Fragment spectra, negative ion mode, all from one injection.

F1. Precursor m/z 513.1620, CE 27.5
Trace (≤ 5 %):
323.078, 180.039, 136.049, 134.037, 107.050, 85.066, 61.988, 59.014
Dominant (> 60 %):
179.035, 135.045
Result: Likely formula C23H30O13 ([M-H]-, ion C23H29O13-).
Peak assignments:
  135.045 C8H7O2-
  179.035 C9H7O4-

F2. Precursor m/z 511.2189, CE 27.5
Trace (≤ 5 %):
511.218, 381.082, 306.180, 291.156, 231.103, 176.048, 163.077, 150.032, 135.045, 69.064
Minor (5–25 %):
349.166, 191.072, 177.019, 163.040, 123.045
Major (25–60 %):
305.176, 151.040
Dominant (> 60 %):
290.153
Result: Likely formula C25H36O11 ([M-H]-, ion C25H35O11-).
Peak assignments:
  123.045 C7H7O2-
  151.040 C8H7O3-
  163.040 C9H7O3-
  177.019 C9H5O4-
  191.072 C11H11O3-
  290.153 C17H22O4-•
  305.176 C18H25O4-
  349.166 C19H25O6- (loss of C6H10O5)
  511.218 C25H35O11- precursor

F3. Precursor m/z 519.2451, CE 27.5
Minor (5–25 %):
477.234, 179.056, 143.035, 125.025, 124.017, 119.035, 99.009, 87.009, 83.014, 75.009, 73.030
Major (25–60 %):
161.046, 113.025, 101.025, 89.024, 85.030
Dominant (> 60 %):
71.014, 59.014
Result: Likely formula C24H40O12 ([M-H]-, ion C24H39O12-).
Peak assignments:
  59.014 C2H3O2-
  71.014 C3H3O2-
  73.030 C3H5O2-
  75.009 C2H3O3-
  83.014 C4H3O2-
  85.030 C4H5O2-
  87.009 C3H3O3-
  89.024 C3H5O3-
  99.009 C4H3O3-
  101.025 C4H5O3-
  113.025 C5H5O3-
  119.035 C4H7O4-
  125.025 C6H5O3-
  143.035 C6H7O4-
  161.046 C6H9O5-
  179.056 C6H11O6-
  477.234 C22H37O11- (loss of C2H2O)

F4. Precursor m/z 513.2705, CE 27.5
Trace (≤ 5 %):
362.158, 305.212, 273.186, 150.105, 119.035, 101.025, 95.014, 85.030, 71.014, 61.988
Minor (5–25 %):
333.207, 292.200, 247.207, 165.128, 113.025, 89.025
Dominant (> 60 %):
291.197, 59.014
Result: Ion formula C26H41O10-; adduct and structure open.
Peak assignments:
  59.014 C2H3O2-
  71.014 C3H3O2-
  89.025 C3H5O3-
  101.025 C4H5O3-
  113.025 C5H5O3-
  165.128 C11H17O-
  247.207 C17H27O-
  291.197 C18H27O3-
  333.207 C20H29O4- (loss of C6H12O6)

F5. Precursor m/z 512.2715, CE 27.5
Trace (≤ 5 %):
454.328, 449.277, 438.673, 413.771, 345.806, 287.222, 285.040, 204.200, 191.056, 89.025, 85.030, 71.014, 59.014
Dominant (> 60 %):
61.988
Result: Level 4: C22H42NO12-.

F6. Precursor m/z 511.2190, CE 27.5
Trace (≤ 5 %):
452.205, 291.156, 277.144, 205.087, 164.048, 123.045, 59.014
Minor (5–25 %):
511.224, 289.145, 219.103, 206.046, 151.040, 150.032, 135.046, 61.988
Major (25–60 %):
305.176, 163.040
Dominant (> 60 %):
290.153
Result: Ion formula C25H35O11-; adduct and structure open.
Peak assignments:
  59.014 C2H3O2-
  123.045 C7H7O2-
  135.046 C8H7O2-
  151.040 C8H7O3-
  163.040 C9H7O3-
  205.087 C12H13O3-
  219.103 C13H15O3-
  277.144 C16H21O4-
  289.145 C17H21O4-
  290.153 C17H22O4-•
  305.176 C18H25O4-
  511.224 C25H35O11- precursor

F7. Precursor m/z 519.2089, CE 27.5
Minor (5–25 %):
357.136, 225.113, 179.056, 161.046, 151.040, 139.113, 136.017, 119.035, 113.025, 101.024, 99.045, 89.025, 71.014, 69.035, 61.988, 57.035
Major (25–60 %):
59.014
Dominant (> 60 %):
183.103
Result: Ion formula C23H35O13-; adduct and structure open.
Peak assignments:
  57.035 C3H5O-
  59.014 C2H3O2-
  69.035 C4H5O-
  71.014 C3H3O2-
  89.025 C3H5O3-
  99.045 C5H7O2-
  101.024 C4H5O3-
  113.025 C5H5O3-
  119.035 C4H7O4-
  136.017 C7H4O3-•
  139.113 C9H15O-
  151.040 C8H7O3-
  161.046 C6H9O5-
  179.056 C6H11O6-
  183.103 C10H15O3-
  225.113 C12H17O4-
  357.136 C20H21O6- (loss of C3H14O7)

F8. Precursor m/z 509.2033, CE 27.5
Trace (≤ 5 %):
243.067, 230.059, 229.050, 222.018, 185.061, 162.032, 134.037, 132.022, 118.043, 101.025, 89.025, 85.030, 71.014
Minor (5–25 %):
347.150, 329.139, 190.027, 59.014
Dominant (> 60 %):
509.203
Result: Likely formula C25H34O11 ([M-H]-, ion C25H33O11-). Likely class: Fatty Acyls.
Peak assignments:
  59.014 C2H3O2-
  71.014 C3H3O2-
  85.030 C4H5O2-
  89.025 C3H5O3-
  101.025 C4H5O3-
  118.043 C8H6O-•
  162.032 C9H6O3-•
  185.061 C12H9O2-
  190.027 C10H6O4-•
  222.018 C10H6O6-•
  229.050 C13H9O4-
  230.059 C13H10O4-•
  243.067 C14H11O4-
  329.139 C19H21O5- (loss of C6H12O6)
  347.150 C19H23O6- (loss of C6H10O5)
  509.203 C25H33O11- precursor

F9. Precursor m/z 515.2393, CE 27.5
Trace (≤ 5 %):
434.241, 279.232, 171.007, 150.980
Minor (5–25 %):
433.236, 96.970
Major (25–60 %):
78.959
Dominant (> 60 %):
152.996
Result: No confident match or formula.

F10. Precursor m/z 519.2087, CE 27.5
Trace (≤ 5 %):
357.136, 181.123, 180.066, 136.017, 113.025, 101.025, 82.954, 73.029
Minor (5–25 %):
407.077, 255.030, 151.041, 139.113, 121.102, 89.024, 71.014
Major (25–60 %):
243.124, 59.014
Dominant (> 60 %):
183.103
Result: Ion formula probably C23H35O13-.
Peak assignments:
  59.014 C2H3O2-
  71.014 C3H3O2-
  89.024 C3H5O3-
  101.025 C4H5O3-
  121.102 C9H13-
  139.113 C9H15O-
  151.041 C8H7O3-
  183.103 C10H15O3-
  243.124 C12H19O5-
  357.136 C20H21O6- (loss of C3H14O7)

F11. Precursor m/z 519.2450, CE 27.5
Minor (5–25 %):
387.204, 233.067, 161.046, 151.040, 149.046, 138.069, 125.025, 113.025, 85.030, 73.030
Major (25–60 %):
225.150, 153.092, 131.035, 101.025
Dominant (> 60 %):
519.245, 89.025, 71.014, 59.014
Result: Ion formula C24H39O12-; adduct and structure open.
Peak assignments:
  59.014 C2H3O2-
  71.014 C3H3O2-
  73.030 C3H5O2-
  85.030 C4H5O2-
  89.025 C3H5O3-
  101.025 C4H5O3-
  113.025 C5H5O3-
  125.025 C6H5O3-
  131.035 C5H7O4-
  138.069 C8H10O2-•
  149.046 C5H9O5-
  151.040 C8H7O3-
  153.092 C9H13O2-
  161.046 C6H9O5-
  225.150 C13H21O3-
  233.067 C9H13O7-
  387.204 C19H31O8- (loss of C5H8O4)
  519.245 C24H39O12- precursor

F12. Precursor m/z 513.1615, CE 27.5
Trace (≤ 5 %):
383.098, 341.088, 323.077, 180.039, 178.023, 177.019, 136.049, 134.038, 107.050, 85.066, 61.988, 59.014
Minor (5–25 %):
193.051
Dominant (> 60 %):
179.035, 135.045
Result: Likely formula C23H30O13 ([M-H]-, ion C23H29O13-).
Peak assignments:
  135.045 C8H7O2-
  179.035 C9H7O4-
  193.051 C10H9O4-

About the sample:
Species named by the depositors: Clematis chinensis
Acquired on: Q Exactive
Title: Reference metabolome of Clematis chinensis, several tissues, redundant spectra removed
